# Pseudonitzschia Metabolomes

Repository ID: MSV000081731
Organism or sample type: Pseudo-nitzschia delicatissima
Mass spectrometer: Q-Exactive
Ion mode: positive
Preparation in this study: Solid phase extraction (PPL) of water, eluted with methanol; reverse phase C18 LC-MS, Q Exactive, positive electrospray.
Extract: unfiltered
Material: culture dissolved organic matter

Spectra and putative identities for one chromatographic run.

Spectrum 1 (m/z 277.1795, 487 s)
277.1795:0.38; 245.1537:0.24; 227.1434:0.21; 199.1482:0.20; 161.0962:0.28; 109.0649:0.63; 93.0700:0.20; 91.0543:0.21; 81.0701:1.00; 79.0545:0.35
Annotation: Ion formula C17H25O3+; adduct and structure open. Estimated probability 1.00.

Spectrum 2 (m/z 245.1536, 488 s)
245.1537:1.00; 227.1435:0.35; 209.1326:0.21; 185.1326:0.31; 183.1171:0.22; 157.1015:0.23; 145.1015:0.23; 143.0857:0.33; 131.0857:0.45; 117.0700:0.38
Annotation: Ion formula C16H21O2+; adduct and structure open. Estimated probability 1.00. May be an in-source fragment of 1.

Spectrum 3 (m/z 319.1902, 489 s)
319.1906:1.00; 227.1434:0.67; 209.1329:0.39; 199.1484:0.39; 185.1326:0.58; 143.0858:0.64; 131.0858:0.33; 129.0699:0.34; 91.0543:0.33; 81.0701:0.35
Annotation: Ion formula C19H27O4+; adduct and structure open. Estimated probability 1.00.

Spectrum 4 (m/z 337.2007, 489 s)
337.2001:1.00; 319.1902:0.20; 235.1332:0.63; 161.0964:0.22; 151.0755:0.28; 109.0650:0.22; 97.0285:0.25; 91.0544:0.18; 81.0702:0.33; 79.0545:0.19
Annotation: Fragment formulas: 235.1332 C14H19O3+, 161.0964 C11H13O+, 151.0755 C9H11O2+, 109.0650 C7H9O+, 97.0285 C5H5O2+, 81.0702 C6H9+. Ion formula C19H29O5+; adduct and structure open. Estimated probability 1.00.

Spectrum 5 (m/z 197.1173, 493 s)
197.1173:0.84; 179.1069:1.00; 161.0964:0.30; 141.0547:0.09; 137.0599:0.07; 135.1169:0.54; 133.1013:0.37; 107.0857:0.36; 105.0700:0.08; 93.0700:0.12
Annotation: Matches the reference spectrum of Loliolide. Formula C11H16O3, ion [M+H]+, structure CC1(C)CC(O)CC2(C)OC(=O)C=C12.

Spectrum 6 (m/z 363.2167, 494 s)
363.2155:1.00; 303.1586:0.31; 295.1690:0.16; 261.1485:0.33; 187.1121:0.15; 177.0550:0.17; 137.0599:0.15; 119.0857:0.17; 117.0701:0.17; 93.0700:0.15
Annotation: Fragments: 303.1586 C18H23O4+, 295.1690 C20H23O2+, 261.1485 C16H21O3+, 177.0550 C10H9O3+, 119.0857 C9H11+, 117.0701 C9H9+. Ion formula C21H31O5+; adduct and structure open. Estimated probability 1.00.

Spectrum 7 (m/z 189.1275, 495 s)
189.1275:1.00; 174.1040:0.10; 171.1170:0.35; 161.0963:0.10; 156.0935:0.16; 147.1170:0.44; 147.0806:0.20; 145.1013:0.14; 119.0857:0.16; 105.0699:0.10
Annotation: Assigned ions: 171.1170 C13H15+, 147.1170 C11H15+. Ion formula C13H17O+; adduct and structure open. Estimated probability 1.00.

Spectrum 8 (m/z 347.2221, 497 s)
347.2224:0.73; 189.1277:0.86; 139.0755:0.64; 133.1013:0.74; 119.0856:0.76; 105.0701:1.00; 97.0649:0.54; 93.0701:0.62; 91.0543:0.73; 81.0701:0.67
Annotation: Fragment formulas: 189.1277 C13H17O+, 133.1013 C10H13+, 119.0856 C9H11+, 105.0701 C8H9+. Likely formula C21H30O4 ([M+H]+, ion C21H31O4+). Estimated probability 0.75.

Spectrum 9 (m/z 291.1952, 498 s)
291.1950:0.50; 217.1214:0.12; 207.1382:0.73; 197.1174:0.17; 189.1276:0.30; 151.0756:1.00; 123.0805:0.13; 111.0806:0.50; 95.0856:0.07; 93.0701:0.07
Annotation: Ion formula C18H27O3+; adduct and structure open. Estimated probability 0.99.

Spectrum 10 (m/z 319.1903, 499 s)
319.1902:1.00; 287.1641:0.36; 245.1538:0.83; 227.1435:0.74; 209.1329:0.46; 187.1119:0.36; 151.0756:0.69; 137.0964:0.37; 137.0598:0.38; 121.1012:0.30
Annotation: Ion formula C19H27O4+; adduct and structure open. Estimated probability 0.99.

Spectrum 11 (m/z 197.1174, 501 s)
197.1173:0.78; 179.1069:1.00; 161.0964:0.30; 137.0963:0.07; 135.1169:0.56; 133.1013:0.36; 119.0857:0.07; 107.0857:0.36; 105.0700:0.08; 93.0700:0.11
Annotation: Level 2: Loliolide | C11H16O3 | [M+H]+ | CC1(C)CC(O)CC2(C)OC(=O)C=C12 Possibly an in-source product of 9.

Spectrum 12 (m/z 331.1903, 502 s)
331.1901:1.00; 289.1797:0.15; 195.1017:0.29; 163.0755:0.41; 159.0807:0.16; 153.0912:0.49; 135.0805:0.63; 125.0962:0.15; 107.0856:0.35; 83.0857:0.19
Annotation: Ion formula C20H27O4+; adduct and structure open. Estimated probability 1.00.

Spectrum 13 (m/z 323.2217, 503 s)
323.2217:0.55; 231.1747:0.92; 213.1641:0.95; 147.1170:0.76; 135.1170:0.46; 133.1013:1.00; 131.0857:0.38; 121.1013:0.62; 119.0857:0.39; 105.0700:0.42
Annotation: Ion formula C19H31O4+; adduct and structure open. Estimated probability 1.00.

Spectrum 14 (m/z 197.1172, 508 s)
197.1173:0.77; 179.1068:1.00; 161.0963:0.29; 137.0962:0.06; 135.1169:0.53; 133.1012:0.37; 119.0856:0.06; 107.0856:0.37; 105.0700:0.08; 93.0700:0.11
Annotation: Level 2: Loliolide | C11H16O3 | [M+H]+ | CC1(C)CC(O)CC2(C)OC(=O)C=C12

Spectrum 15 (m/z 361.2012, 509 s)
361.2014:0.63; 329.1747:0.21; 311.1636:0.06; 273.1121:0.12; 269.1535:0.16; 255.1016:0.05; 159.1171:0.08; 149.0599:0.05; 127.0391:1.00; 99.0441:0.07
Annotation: Fragment formulas: 329.1747 C20H25O4+, 127.0391 C6H7O3+. Ion formula C21H29O5+; adduct and structure open. Estimated probability 0.98.

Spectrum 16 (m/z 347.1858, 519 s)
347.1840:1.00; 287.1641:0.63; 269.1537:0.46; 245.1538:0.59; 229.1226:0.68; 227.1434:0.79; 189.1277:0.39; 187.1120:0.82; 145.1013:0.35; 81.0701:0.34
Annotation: Ion formula C20H27O5+; adduct and structure open. Estimated probability 0.99.

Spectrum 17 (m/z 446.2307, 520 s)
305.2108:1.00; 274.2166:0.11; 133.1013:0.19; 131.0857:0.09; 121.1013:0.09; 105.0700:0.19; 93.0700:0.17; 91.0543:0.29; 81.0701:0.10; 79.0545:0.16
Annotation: Level 3: LPE 16:4 | C21H36NO7P | [M+H]+.

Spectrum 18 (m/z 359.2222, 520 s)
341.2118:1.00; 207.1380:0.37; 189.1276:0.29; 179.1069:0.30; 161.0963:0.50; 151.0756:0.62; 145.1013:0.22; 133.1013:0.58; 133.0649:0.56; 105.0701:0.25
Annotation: Ion formula C22H31O4+; adduct and structure open. Estimated probability 1.00.

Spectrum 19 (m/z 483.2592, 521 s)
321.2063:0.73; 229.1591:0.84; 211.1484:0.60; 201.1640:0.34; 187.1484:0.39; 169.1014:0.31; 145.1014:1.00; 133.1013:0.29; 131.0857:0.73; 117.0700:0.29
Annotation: Ion formula C25H39O9+; adduct and structure open. Estimated probability 0.98.

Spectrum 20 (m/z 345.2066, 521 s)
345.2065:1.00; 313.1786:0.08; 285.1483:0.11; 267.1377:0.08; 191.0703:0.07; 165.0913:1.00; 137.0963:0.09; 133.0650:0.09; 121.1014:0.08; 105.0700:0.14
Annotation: Ion formula C21H29O4+; adduct and structure open. Estimated probability 1.00.

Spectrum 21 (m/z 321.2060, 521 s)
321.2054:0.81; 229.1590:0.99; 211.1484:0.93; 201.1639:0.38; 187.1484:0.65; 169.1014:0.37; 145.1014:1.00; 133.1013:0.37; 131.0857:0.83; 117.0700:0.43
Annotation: Ion formula C19H29O4+; adduct and structure open. Estimated probability 1.00.

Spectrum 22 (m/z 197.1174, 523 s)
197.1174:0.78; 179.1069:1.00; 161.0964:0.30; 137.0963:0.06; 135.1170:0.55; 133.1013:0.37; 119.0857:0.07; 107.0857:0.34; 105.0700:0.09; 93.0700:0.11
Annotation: Main product ions: 179.1069 C11H15O2+, 135.1170 C10H15+. C11H16O3, seen as [M+H]+. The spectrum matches Loliolide, CC1(C)CC(O)CC2(C)OC(=O)C=C12 (MSI level 2).

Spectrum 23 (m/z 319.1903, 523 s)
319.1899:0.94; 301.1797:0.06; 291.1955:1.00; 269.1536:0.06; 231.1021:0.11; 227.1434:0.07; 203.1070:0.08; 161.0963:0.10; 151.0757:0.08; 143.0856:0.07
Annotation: Fragment formulas: 291.1955 C18H27O3+, 231.1021 C14H15O3+. Ion formula C19H27O4+; adduct and structure open. Estimated probability 0.99.

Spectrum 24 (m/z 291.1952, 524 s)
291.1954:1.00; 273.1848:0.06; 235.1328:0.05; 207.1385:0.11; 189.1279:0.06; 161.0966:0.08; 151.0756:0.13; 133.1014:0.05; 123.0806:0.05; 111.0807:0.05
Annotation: Ion formula C18H27O3+; adduct and structure open. Estimated probability 0.99.

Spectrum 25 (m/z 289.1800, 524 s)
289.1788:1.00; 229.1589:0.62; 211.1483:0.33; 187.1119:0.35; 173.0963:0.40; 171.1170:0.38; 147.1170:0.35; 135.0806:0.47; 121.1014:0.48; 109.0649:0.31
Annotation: Ion formula C18H25O3+; adduct and structure open. Estimated probability 1.00.

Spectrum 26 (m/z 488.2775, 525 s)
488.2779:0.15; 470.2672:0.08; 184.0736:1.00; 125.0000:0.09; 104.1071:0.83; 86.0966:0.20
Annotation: Level 3: LPC 16:4 | C24H42NO7P | [M+H]+.

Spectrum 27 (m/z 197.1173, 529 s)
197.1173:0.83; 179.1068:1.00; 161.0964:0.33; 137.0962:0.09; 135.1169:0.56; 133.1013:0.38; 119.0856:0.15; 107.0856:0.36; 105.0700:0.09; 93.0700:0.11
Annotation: Assigned ions: 179.1068 C11H15O2+, 135.1169 C10H15+, 133.1013 C10H13+, 107.0856 C8H11+. [M+H]+ of Loliolide (C11H16O3); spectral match. CC1(C)CC(O)CC2(C)OC(=O)C=C12

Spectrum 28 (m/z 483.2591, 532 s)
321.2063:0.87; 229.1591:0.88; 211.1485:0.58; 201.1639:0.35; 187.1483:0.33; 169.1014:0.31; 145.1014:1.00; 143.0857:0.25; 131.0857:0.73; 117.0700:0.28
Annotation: Assigned ions: 321.2063 C19H29O4+, 229.1591 C16H21O+, 211.1485 C16H19+, 201.1639 C15H21+, 145.1014 C11H13+, 131.0857 C10H11+. Ion formula C25H39O9+; adduct and structure open. Estimated probability 0.98.

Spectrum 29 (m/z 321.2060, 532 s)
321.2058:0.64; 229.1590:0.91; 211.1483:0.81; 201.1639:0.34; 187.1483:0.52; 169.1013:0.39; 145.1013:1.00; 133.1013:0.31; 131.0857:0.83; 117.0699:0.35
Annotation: Ion formula C19H29O4+; adduct and structure open. Estimated probability 1.00.

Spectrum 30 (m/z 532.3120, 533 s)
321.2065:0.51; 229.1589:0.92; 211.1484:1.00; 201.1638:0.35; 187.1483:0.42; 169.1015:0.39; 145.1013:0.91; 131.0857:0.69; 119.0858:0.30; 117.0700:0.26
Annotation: Likely formula C26H42O10 ([M+NH4]+, ion C26H46NO10+). Estimated probability 0.96.

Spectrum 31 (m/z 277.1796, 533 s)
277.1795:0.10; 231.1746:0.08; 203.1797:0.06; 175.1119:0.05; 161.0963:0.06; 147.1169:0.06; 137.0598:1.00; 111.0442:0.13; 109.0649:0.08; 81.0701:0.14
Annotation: Ion formula C17H25O3+; adduct and structure open. Estimated probability 1.00.

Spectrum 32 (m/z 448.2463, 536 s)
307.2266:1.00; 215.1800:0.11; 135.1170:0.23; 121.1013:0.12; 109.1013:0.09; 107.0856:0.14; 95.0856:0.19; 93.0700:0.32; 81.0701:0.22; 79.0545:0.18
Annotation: Fragments: 307.2266 C19H31O3+, 135.1170 C10H15+, 95.0856 C7H11+, 93.0700 C7H9+, 81.0701 C6H9+, 79.0545 C6H7+. lysophosphatidylethanolamine; LPE 16:3; C21H38NO7P; [M+H]+.

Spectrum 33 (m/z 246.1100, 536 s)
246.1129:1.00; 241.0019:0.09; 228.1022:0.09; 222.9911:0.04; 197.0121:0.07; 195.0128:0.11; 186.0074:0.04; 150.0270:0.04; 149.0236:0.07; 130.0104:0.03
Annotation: Unknown.

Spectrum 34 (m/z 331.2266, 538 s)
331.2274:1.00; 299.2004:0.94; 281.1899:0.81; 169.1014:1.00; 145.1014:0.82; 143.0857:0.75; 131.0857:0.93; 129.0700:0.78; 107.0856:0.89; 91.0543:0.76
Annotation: Level 3: related to the [M+H-H2O]+ ion of prostaglandin J2, CCCCCC(O)C=CC1=C(C=CCCCCC(=O)O)CCC1=O, with +CH2 (+14.0157 Da). Ion formula C21H31O3+. The scaffold is a hypothesis.

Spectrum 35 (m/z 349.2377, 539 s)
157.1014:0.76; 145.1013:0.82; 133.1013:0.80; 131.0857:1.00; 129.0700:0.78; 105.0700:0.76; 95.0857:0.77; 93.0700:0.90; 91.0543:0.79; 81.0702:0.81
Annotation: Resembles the [M+H]+ spectrum of Hydrocortisone (CC12CCC(=O)C=C1CCC1C2C(O)CC2(C)C1CCC2(O)C(=O)CO, m/z 363.2166); the precursor differs by +H2 -O. So [M+H]+ of C21H32O4. The scaffold is a hypothesis.

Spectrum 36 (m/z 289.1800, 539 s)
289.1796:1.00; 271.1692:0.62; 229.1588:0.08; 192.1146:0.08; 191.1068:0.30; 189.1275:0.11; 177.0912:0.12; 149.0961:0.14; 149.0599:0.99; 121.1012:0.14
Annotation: Ion formula C18H25O3+; adduct and structure open. Estimated probability 1.00.

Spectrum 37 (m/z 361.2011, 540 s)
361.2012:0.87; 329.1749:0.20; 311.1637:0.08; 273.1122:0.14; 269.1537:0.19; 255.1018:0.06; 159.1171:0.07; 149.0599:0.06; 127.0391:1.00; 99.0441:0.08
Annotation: Peaks explained: 329.1749 C20H25O4+, 273.1122 C16H17O4+, 269.1537 C18H21O2+, 127.0391 C6H7O3+. Ion formula C21H29O5+; adduct and structure open. Estimated probability 0.98.

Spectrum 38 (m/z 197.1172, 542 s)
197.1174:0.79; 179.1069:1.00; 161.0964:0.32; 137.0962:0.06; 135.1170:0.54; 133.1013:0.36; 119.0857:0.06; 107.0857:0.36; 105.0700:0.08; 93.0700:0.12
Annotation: [M+H]+ of Loliolide (C11H16O3); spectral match. CC1(C)CC(O)CC2(C)OC(=O)C=C12
